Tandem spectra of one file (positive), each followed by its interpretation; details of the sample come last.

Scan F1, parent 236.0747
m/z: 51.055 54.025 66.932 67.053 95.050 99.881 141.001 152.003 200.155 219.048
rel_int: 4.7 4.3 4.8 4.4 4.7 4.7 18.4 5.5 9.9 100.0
label: - - - - [C6H7O+ (C6H7NOS lost)] - [C6H5O2S+ (*S(=O)(=O)c1ccccc1)] - - [C12H11O2S+ (NH3 lost)]
Assignment: Best structure, with high confidence: Diphenylsulfone, O=S(=O)(c1ccccc1)c1ccccc1 (C12H10O2S, [M+NH4]+). Class: Benzene and substituted derivatives. Estimated probability 0.93. RT = 802 s CE 30.
Chance of each structure for C12H10O2S [M+NH4]+: Diphenylsulfone, O=S(=O)(c1ccccc1)c1ccccc1: 93%; not listed: 7%

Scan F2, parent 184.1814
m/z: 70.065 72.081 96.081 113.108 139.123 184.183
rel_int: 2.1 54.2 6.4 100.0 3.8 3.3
label: - [C4H10N+ (C6H12N2 lost)] [C6H10N+ (C4H12N2 lost)] [C6H13N2+ (C4H9N lost)] - [C10H22N3+ precursor]
Assignment: The ion is C10H22N3+. Estimated probability 1.00. RT = 803 s CE 30.

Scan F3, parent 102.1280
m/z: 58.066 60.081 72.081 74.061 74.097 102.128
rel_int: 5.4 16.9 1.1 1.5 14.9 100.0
label: [C3H8N+ (C3H8 lost)] [C3H10N+ (C3H6 lost)] [C4H10N+ (C2H6 lost)] - [C4H12N+ (C2H4 lost)] [C6H16N+ precursor]
Assignment: The ion is C6H16N+. Class: Organonitrogen compounds. Estimated probability 1.00. RT = 802 s CE 30.

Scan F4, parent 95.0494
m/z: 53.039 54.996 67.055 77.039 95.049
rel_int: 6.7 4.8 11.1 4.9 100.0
label: [C4H5+ (C2H2O lost)] - [C5H7+ (CO lost)] [C6H5+ (H2O lost)] [C6H7O+ precursor]
Assignment: The ion is C6H7O+. Estimated probability 0.99. RT = 802 s CE 30.
Chance of each structure for C6H6O [M+H]+: hex-5-en-3-yn-2-one, C=CC#CC(C)=O: 6%; Benzene oxide, C1=CC2OC2C=C1: 5%; hex-2-en-4-ynal, CC#CC=CC=O: 4%; cyclohexa-2,5-dien-1-one, O=C1C=CCC=C1: 4%; not listed: 81%

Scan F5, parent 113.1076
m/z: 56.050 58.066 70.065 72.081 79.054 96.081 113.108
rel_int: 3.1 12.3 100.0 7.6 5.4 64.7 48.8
label: - [C3H8N+ (C3H5N lost)] [C4H8N+ (C2H5N lost)] [C4H10N+ (C2H3N lost)] - [C6H10N+ (NH3 lost)] [C6H13N2+ precursor]
Assignment: The ion is C6H13N2+. Estimated probability 1.00. RT = 804 s CE 30.

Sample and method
Organism or sample type: Homo sapiens
Mass spectrometer: Thermo Q Exactive Plus Orbitrap
Time: time point 3
Method: HILIC, positive mode
Material: jejunum lumen supernatant
Sample: factor: Time point 3
Study: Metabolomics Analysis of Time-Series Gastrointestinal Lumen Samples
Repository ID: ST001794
